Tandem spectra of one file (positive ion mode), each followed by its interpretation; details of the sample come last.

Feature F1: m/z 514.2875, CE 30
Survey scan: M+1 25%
strong (>30%): 70.0652 [C4H8N+] 217.1184 [C9H17N2O4+] 514.2882 [precursor]
medium (5-30%): 72.0807 [C4H10N+] 74.0599 [C3H8NO+] 84.0812 [C5H10N+] 169.1337 [C9H17N2O+] 171.1131 [C8H15N2O2+] 197.1282 [C10H17N2O2+] 199.1081 [C9H15N2O3+] 257.1135 [C11H17N2O5+] 298.1760 [C14H24N3O4+] 300.1564 [C13H22N3O5+] 318.1659 [C13H24N3O6+ (C10H16N2O2 lost)] 415.2180 [C18H31N4O7+ (C5H9NO lost)] 496.2777 [C23H38N5O7+ (H2O lost)]
weak (<5%): 84.0448 [C4H6NO+] 86.0968 [C5H12N+] 110.0713 116.0705 127.0868 128.0710 129.1013 153.1027 155.0810 181.0970 [C9H13N2O2+] 213.1229 254.1499
Result: C23H40N5O8+; most likely C23H39N5O8 as [M+H]+. No structure assigned. Likely class: Peptidomimetics. Retention 293 s.
Ranked candidates for C23H39N5O8 [M+H]+: CC(C)C(N)C(=O)N1CCCC1C(=O)NC(C(=O)N1CCCC1C(=O)NC(C(=O)O)C(C)O)C(C)O (in silico), p=0.19; something else, p=0.81

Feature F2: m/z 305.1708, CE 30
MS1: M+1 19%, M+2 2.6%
strong (>30%): 100.0759 [C5H10NO+] 146.0813 [C6H12NO3+ (C7H13NO3 lost)] 259.1655 [C12H23N2O4+ (CH2O2 lost)] 305.1710 [precursor]
medium (5-30%): 84.0813 [C5H10N+] 86.0969 116.0707 128.0706 [C6H10NO2+ (C7H15NO4 lost)] 130.0865 132.1020 241.1562 287.1603 [C13H23N2O5+ (H2O lost)]
weak (<5%): 58.0654 70.0652 72.0809 82.0657 [C5H8N+] 84.0450 120.0656 156.0652 [C7H10NO3+ (C6H15NO3 lost)] 158.1179 169.1339 [C9H17N2O+ (C4H8O5 lost)] 213.1593 [C11H21N2O2+ (C2H4O4 lost)] 215.1394 [C10H19N2O3+ (C3H6O3 lost)]
Result: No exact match. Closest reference: a known compound, CC(NC(C(=O)O)C(C)O)C(=O)O ([M+H]+ 192.0866), shifted by +113.0841 (+C6H11NO). That gives C13H24N2O6 ([M+H]+). The link is tentative. Retention 294 s.

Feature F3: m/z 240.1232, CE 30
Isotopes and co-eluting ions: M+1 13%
strong (>30%): 240.1231 [precursor]
medium (5-30%): 55.0546 [C4H7+ (C8H11NO4 lost)] 101.0599 [C5H9O2+ (C7H9NO2 lost)] 140.0708 [C7H10NO2+ (C5H8O2 lost)]
weak (<5%): 59.0492 [C3H7O+ (C9H11NO3 lost)] 60.0282 60.0315 70.0651 83.0496 [C5H7O+ (C7H11NO3 lost)] 84.0816 125.0471 135.1000
Result: Ion formula C12H18NO4+; adduct and structure open. Retention 294 s.

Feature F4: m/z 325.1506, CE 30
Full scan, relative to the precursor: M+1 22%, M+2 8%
strong (>30%): 166.0612 [C7H8N3O2+ (C7H13NO3 lost)] 325.1514 [precursor]
medium (5-30%): 120.0557 [C6H6N3+]
weak (<5%): 84.0813 86.0970 121.0396 122.0714 279.1452
Result: Ion C14H21N4O5+; neutral C14H20N4O5, RDBE 7; structure open. Retention 294 s.

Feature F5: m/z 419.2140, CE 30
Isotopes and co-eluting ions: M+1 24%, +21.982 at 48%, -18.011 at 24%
strong (>30%): 72.0808 [C4H10N+]
medium (5-30%): 60.0446 [C2H6NO+] 70.0653 [C4H8N+] 84.0813 [C5H10N+] 86.0969 [C5H12N+] 116.0702 [C5H10NO2+] 120.0810 [C8H10N+] 129.1020 [C6H13N2O+] 151.0393 [C8H7O3+] 157.0609 [C6H9N2O3+] 173.1287 [C8H17N2O2+] 175.0708 [C6H11N2O4+] 203.0661 [C7H11N2O5+] 217.1547 [C10H21N2O3+] 247.1284 [C10H19N2O5+ (C7H12N2O3 lost)] 302.1350 [C12H20N3O6+ (C5H11NO2 lost)]
weak (<5%): 55.0546 70.0290 74.0600 [C3H8NO+] 84.0448 88.0398 102.0551 110.0710 131.0816 136.0752 143.1174 185.0548 187.1081 [C8H15N2O3+] 189.1231 201.0870 201.1240 [C9H17N2O3+] 231.0622 274.1401 [C11H20N3O5+ (C6H11NO3 lost)] 330.1636 355.2002
Result: C17H31N4O8+; most likely C17H30N4O8 as [M+H]+. No structure assigned. Retention 295 s.

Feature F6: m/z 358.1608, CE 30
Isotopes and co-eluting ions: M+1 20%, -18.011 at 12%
strong (>30%): 155.1181 [C8H15N2O+] 183.1130 [C9H15N2O2+ (C6H9NO5 lost)]
medium (5-30%): 70.0651 [C4H8N+] 72.0809 [C4H10N+] 84.0450 [C4H6NO+] 84.0813 [C5H10N+] 86.0969 [C5H12N+] 115.0502 [C4H7N2O2+] 116.0708 [C5H10NO2+] 129.1026 [C6H13N2O+] 138.0916 [C8H12NO+] 211.1079 [C10H15N2O3+ (C5H9NO4 lost)] 312.1554 [C14H22N3O5+ (CH2O2 lost)] 340.1495 [C15H22N3O6+ (H2O lost)]
weak (<5%): 69.0701 70.0289 74.0601 87.0558 99.0551 102.0551 [C4H8NO2+] 110.0716 130.0508 130.0869 136.0766 139.0866 166.0868 229.1199 257.0933 294.1481
Result: Ion formula C15H24N3O7+; adduct and structure open. Retention 296 s.

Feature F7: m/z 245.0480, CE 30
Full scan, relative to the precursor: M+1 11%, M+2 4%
strong (>30%): 167.0163 [C8H7O2S+ (C2H6O3 lost)] 185.0269 [C8H9O3S+ (C2H4O2 lost)] 209.0268 [C10H9O3S+ (2 H2O lost)] 245.0479 [precursor]
medium (5-30%): 86.0969 123.0441 [C7H7O2+ (C3H6O3S lost)] 181.0317 [C9H9O2S+ (CH2O2 + H2O lost)] 227.0375 [C10H11O4S+ (H2O lost)]
weak (<5%): 72.0806 147.0439 151.0394 165.0546
Result: Ion formula probably C10H13O5S+. Retention 296 s.

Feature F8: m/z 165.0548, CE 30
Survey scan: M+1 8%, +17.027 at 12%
strong (>30%): 123.0441 [C7H7O2+ (C2H2O lost)] 137.0599 [C8H9O2+ (CO lost)] 165.0548 [precursor]
medium (5-30%): 141.9787 147.0440 [C9H7O2+ (H2O lost)]
weak (<5%): 81.0706 109.0647 119.0495
Result: Ion formula C9H9O3+; adduct and structure open. Retention 296 s.

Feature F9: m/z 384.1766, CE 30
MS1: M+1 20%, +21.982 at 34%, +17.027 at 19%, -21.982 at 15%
strong (>30%): 307.1288 [C15H19N2O5+ (C2H7NO2 lost)]
medium (5-30%): 84.0812 [C5H10N+] 162.0551 [C9H8NO2+] 202.0863 [C12H12NO2+ (C5H14N2O5 lost)] 219.1129 [C12H15N2O2+ (C5H11NO5 lost)] 244.0969 [C14H14NO3+ (C3H12N2O4 lost)] 261.1234 [C14H17N2O3+ (C3H9NO4 lost)] 265.1183 [C13H17N2O4+ (C4H9NO3 lost)] 306.1450 [C15H20N3O4+ (C2H6O3 lost)] 349.1393 [C17H21N2O6+ (H2O + NH3 lost)] 367.1505 [C17H23N2O7+ (NH3 lost)] 384.1724 [precursor]
weak (<5%): 70.0651 [C4H8N+] 86.0969 200.1070 208.0603 [C10H10NO4+ (C7H16N2O3 lost)] 216.1018 226.0867 251.1384 271.1086 279.1340 289.1176 [C15H17N2O4+ (C2H9NO3 lost)] 321.1444 331.1292 339.1560
Result: Ion formula C17H26N3O7+; adduct and structure open. Likely class: Carboxylic acids and derivatives. Retention 297 s.

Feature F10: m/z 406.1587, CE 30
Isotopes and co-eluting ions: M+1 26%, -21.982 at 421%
strong (>30%): 406.1583 [precursor]
medium (5-30%): 318.1426 [C14H21N3NaO4+ (C3H4O3 lost)] 346.1373 [C15H21N3NaO5+ (C2H4O2 lost)]
weak (<5%): 56.0495 70.0652 [C4H8N+] 72.0808 [C4H10N+] 84.0447 [C4H6NO+] 84.0812 [C5H10N+] 86.0969 [C5H12N+] 110.0710 [C5H8N3+] 116.0700 [C5H10NO2+] 129.1018 [C6H13N2O+] 130.0857 [C6H12NO2+] 136.0759 [C8H10NO+] 181.0495 [C9H9O4+] 230.0433 [C10H9NNaO4+ (C7H16N2O3 lost)] 240.1098 241.0956 [C12H14N2NaO2+ (C5H11NO5 lost)] 243.1095 258.1207 [C12H17N3NaO2+ (C5H8O5 lost)] 259.1052 [C12H16N2NaO3+ (C5H9NO4 lost)] 260.0893 [C12H15NNaO4+ (C5H10N2O3 lost)] 288.1322 [C13H19N3NaO3+ (C4H6O4 lost)] 300.1319 [C14H19N3NaO3+ (C3H6O4 lost)] 301.1158 [C14H18N2NaO4+ (C3H7NO3 lost)] 304.1249 319.1268 [C14H20N2NaO5+ (C3H5NO2 lost)] 328.1269 [C15H19N3NaO4+ (C2H6O3 lost)] 329.1114 [C15H18N2NaO5+ (C2H7NO2 lost)] 360.1524 [C16H23N3NaO5+ (CH2O2 lost)] 362.1285 364.1494 388.1468 389.1320 [C17H22N2NaO7+ (NH3 lost)]
Result: Ion formula C17H25N3NaO7+; adduct and structure open. Likely class: Carboxylic acids and derivatives. This ion alone may not settle the call. Retention 298 s.

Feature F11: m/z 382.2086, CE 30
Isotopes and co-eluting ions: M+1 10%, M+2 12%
strong (>30%): 72.0808 [C4H10N+] 90.0553 [C3H8NO2+] 303.1453 [C15H19N4O3+ (C2H9NO2 lost)]
medium (5-30%): 55.0546 [C4H7+] 70.0652 [C4H8N+] 74.0601 [C3H8NO+] 84.0811 [C5H10N+] 86.0969 [C5H12N+] 129.1027 [C6H13N2O+] 136.0755 [C8H10NO+] 155.0815 [C7H11N2O2+] 189.1239 [C8H17N2O3+ (C9H11N3O2 lost)] 228.1343 [C10H18N3O3+ (C7H10N2O2 lost)] 256.1302 [C11H18N3O4+ (C6H10N2O lost)] 314.6834 320.1704 323.6881 337.6859
weak (<5%): 56.0498 [C3H6N+] 73.0842 84.0451 [C4H6NO+] 110.0715 [C5H8N3+] 115.0866 116.0708 120.0809 130.0872 138.0661 173.1288 [C8H17N2O2+] 201.1240 [C9H17N2O3+ (C8H11N3O2 lost)] 238.1182 261.1250 288.1527 304.1483 321.1797 324.1888 328.6810
Result: Ion formula C17H28N5O5+; adduct and structure open. This ion alone may not settle the call. Retention 298 s.

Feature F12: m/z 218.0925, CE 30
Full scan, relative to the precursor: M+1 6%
strong (>30%): 218.0926 [precursor]
medium (5-30%): 120.0809 [C8H10N+ (C3H2N2O2 lost)] 148.0757 [C9H10NO+ (C2H2N2O lost)]
weak (<5%): 59.0841 60.0559 70.0649 [C4H8N+ (C7H4N2O2 lost)] 72.9344 86.0967 107.0491 [C7H7O+ (C4H5N3O lost)] 116.0705 121.0848 133.0536 146.0593 156.1136 173.0730 175.1188 190.0974 [C10H12N3O+ (CO lost)] 202.1435 203.0687 [C10H9N3O2+•]
Result: C11H12N3O2+; most likely C11H11N3O2 as [M+H]+. No structure assigned. Likely class: Carboxylic acids and derivatives. Retention 299 s.
Ranked candidates for C11H11N3O2 [M+H]+: CN1C(=N)NC(=O)C1=Cc1ccc(O)cc1, p=0.13; something else, p=0.87

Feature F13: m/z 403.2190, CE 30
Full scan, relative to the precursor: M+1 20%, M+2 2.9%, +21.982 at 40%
strong (>30%): 84.0813 [C5H10N+] 86.0969 [C5H12N+] 129.1023 [C6H13N2O+] 189.1236 [C8H17N2O3+] 403.2217 [precursor]
medium (5-30%): 70.0652 [C4H8N+] 72.0808 [C4H10N+] 90.0553 [C3H8NO2+] 128.0708 [C6H10NO2+] 130.0865 [C6H12NO2+] 147.1128 [C6H15N2O2+] 157.1338 [C8H17N2O+] 171.1130 [C8H15N2O2+] 173.0922 [C7H13N2O3+] 185.1287 [C9H17N2O2+] 201.0871 [C8H13N2O4+] 219.0977 [C8H15N2O5+ (C9H16N2O2 lost)] 298.1761 [C14H24N3O4+ (C3H7NO3 lost)] 314.1714 [C14H24N3O5+ (C3H7NO2 lost)] 385.2085 [C17H29N4O6+ (H2O lost)]
weak (<5%): 60.0445 84.0450 [C4H6NO+] 85.0288 102.0549 110.0711 116.0706 126.0914 127.0865 153.1024 155.0816 172.0972 [C8H14NO3+] 185.0921 215.1036 [C9H15N2O4+ (C8H16N2O3 lost)] 256.1657 284.1605 361.2087
Result: C17H31N4O7+; most likely C17H30N4O7 as [M+H]+. No structure assigned. Likely class: Carboxylic acids and derivatives. Retention 300 s.

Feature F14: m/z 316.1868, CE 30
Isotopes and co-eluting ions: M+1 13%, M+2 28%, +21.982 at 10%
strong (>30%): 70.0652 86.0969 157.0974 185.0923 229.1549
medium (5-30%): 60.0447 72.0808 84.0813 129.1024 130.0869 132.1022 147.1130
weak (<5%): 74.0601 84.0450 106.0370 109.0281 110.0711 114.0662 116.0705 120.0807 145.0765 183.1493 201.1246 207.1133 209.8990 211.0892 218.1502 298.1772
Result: Unknown. Retention 300 s.

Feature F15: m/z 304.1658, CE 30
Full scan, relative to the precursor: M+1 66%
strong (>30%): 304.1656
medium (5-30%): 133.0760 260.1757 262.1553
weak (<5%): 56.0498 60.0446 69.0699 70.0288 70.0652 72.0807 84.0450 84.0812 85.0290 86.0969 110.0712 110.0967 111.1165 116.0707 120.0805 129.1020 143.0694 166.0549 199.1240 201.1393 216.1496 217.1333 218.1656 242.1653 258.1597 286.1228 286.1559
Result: No annotation. Retention 300 s.

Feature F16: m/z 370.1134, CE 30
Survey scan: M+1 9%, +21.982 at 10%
strong (>30%): 162.0551 [C9H8NO2+] 190.0499 [C10H8NO3+ (C6H12O6 lost)] 208.0607 [C10H10NO4+ (C6H10O5 lost)]
medium (5-30%): 70.0652 [C4H8N+] 72.0807 [C4H10N+] 84.0448 [C4H6NO+] 84.0812 [C5H10N+] 85.0288 [C4H5O2+] 86.0970 [C5H12N+] 110.0712 116.0705 [C5H10NO2+] 117.0739 120.0808 [C8H10N+] 129.1026 182.0901 189.1242
weak (<5%): 56.0498 69.0335 [C4H5O+] 97.0286 [C5H5O2+] 101.0714 127.0394 [C6H7O3+] 130.0499 130.0867 [C6H12NO2+] 134.0966 145.0506 [C6H9O4+] 156.0772 167.0809 174.0961 181.0866 197.0928 198.0960 204.0671 250.0704 352.1542 360.7110 370.1122 [precursor]
Result: C16H20NO9+; most likely C16H19NO9 as [M+H]+. No structure assigned. Retention 301 s.
Ranked candidates for C16H19NO9 [M+H]+: 7-hydroxy-2-oxindole-3-acetic acid beta-glucoside, O=C(O)CC1C(=O)Nc2c(OC3OC(CO)C(O)C(O)C3O)cccc21, p=0.21; something else, p=0.79

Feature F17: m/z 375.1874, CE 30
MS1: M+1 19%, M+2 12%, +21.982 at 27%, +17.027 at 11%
strong (>30%): 60.0446 [C2H6NO+] 72.0808 [C4H10N+] 86.0969 [C5H12N+] 118.0862 [C5H12NO2+] 129.1023 [C6H13N2O+] 145.0610 [C5H9N2O3+] 175.1078 [C7H15N2O3+] 240.0981 [C10H14N3O4+ (C5H13NO3 lost)] 262.1399 [C10H20N3O5+ (C5H7NO2 lost)] 357.1765 [C15H25N4O6+ (H2O lost)]
medium (5-30%): 70.0650 [C4H8N+] 84.0813 [C5H10N+] 86.0606 [C4H8NO+] 110.0712 [C5H8N3+] 114.0548 [C5H8NO2+] 117.0660 [C4H9N2O2+] 120.0808 [C8H10N+] 127.0503 [C5H7N2O2+] 131.0815 [C5H11N2O2+] 156.0794 157.0972 [C7H13N2O2+] 159.0766 [C6H11N2O3+] 183.0762 [C8H11N2O3+ (C7H16N2O4 lost)] 187.0720 [C7H11N2O4+ (C8H16N2O3 lost)] 189.1236 [C8H17N2O3+ (C7H10N2O4 lost)] 201.0869 [C8H13N2O4+ (C7H14N2O3 lost)] 212.1033 [C9H14N3O3+ (C6H13NO4 lost)] 217.1545 [C10H21N2O3+ (C5H6N2O4 lost)] 244.1294 [C10H18N3O4+ (C5H9NO3 lost)] 258.1089 [C10H16N3O5+ (C5H11NO2 lost)] 258.1452 [C11H20N3O4+ (C4H7NO3 lost)] 311.1701 375.1888 [precursor]
weak (<5%): 116.0703 [C5H10NO2+] 213.1230 [C10H17N2O3+ (C5H10N2O4 lost)] 339.1676 [C15H23N4O5+ (2 H2O lost)]
Result: C15H27N4O7+; most likely C15H26N4O7 as [M+H]+. No structure assigned. Likely class: Polypeptides. Retention 302 s.
Ranked candidates for C15H26N4O7 [M+H]+: CC(=O)NC(C)C(=O)NC(CO)C(=O)NCC(=O)NC(C(=O)O)C(C)C (in silico), p=0.20; something else, p=0.80

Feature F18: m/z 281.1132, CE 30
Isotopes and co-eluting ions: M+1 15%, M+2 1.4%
strong (>30%): 70.0288 [C3H4NO+] 120.0808 [C8H10N+ (C5H7NO5 lost)] 166.0864 [C9H12NO2+ (C4H5NO3 lost)] 235.1078 [C12H15N2O3+ (CH2O2 lost)] 281.1133 [precursor]
medium (5-30%): 74.0237 [C2H4NO2+]
weak (<5%): 88.0397 130.0652 131.0493 149.0600 189.1022 [C11H13N2O+ (C2H4O4 lost)] 218.0812 263.1027
Result: Ion formula C13H17N2O5+; adduct and structure open. Possibly formed in the source. Retention 302 s.

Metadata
Mass spectrometer: Thermo Q Exactive Orbitrap
Preparation in this study: Intestinal contents lysed in acetonitrile/methanol/ammonium bicarbonate, proteins precipitated with methanol, dried and reconstituted; RPLC positive mode on Hypersil Gold C18, Q Exactive HF Orbitrap, 30 min gradient.
Run details: run type: pooled QC; chromatography: Reversed phase; Thermo Hypersil GOLD aQ (100 x 2.1mm,1.9um); material: Feces
Dataset: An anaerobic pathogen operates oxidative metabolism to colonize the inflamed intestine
